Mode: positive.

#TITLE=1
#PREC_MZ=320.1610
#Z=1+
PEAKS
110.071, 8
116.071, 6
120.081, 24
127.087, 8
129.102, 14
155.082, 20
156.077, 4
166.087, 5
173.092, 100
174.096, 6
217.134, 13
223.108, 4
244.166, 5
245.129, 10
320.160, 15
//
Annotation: Ion formula probably C16H22N3O4+. This ion alone may not settle the call. Elutes at 109 s.
Annotated peaks: 110.071 C5H8N3+ | 116.071 C5H10NO2+ | 127.087 C6H11N2O+ | 155.082 C7H11N2O2+ | 156.077 C6H10N3O2+ | 166.087 C9H12NO2+ | 173.092 C7H13N2O3+ | 217.134 C13H17N2O+ | 223.108 C11H15N2O3+ (loss of C5H7NO) | 245.129 C14H17N2O2+ (loss of C2H5NO2) | 320.160 C16H22N3O4+ precursor

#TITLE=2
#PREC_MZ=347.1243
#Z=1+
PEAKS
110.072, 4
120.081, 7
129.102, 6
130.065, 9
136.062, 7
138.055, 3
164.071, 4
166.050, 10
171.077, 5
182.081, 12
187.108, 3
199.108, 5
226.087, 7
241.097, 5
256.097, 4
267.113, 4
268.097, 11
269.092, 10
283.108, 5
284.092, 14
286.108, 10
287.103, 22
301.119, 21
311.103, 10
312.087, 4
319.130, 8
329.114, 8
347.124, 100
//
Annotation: Likely formula C17H18N2O6 ([M+H]+, ion C17H19N2O6+). Elutes at 141 s.
Annotated peaks: 130.065 C9H8N+ | 138.055 C7H8NO2+ | 164.071 C9H10NO2+ | 166.050 C8H8NO3+ | 171.077 C7H11N2O3+ | 182.081 C9H12NO3+ | 199.108 C9H15N2O3+ | 226.087 C14H12NO2+ | 241.097 C14H13N2O2+ | 256.097 C15H14NO3+ (loss of C2H5NO3) | 267.113 C16H15N2O2+ (loss of CH4O4) | 268.097 C16H14NO3+ (loss of CH5NO3) | 269.092 C15H13N2O3+ (loss of C2H6O3) | 283.108 C16H15N2O3+ (loss of CH2O2 + H2O) | 284.092 C16H14NO4+ (loss of CH5NO2) | 286.108 C16H16NO4+ (loss of CH3NO2) | 287.103 C15H15N2O4+ (loss of C2H4O2) | 301.119 C16H17N2O4+ (loss of CH2O2) | 311.103 C17H15N2O4+ (loss of 2 H2O) | 312.087 C17H14NO5+ (loss of H2O + NH3) | 319.130 C16H19N2O5+ (loss of CO) | 329.114 C17H17N2O5+ (loss of H2O) | 347.124 C17H19N2O6+ precursor

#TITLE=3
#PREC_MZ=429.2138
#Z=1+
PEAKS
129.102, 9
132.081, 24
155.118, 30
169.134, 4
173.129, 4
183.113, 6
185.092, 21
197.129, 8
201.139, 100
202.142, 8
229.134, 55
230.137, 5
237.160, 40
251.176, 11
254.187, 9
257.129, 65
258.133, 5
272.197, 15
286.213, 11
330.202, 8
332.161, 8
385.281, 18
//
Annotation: Likely formula C22H28N4O5 ([M+H]+, ion C22H29N4O5+). Class: Carboxylic acids and derivatives. Elutes at 152 s.
Annotated peaks: 132.081 C9H10N+ | 155.118 C8H15N2O+ | 169.134 C9H17N2O+ | 173.129 C8H17N2O2+ | 183.113 C9H15N2O2+ | 185.092 C8H13N2O3+ | 197.129 C10H17N2O2+ | 201.139 C13H17N2+ | 229.134 C14H17N2O+ | 237.160 C13H21N2O2+ | 251.176 C14H23N2O2+ | 254.187 C13H24N3O2+ | 257.129 C15H17N2O2+ | 332.161 C17H22N3O4+ (loss of C5H7NO)

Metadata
Species: Pseudomonas sp. OK266
MS platform: Q Exactive
Material: culture supernatant
Extract: methanol-water (1:1)
Method: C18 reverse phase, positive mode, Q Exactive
Medium: R2A
Strain: Pseudomonas sp. OK266
Title: Populus trees 153 microbial isolates
Repository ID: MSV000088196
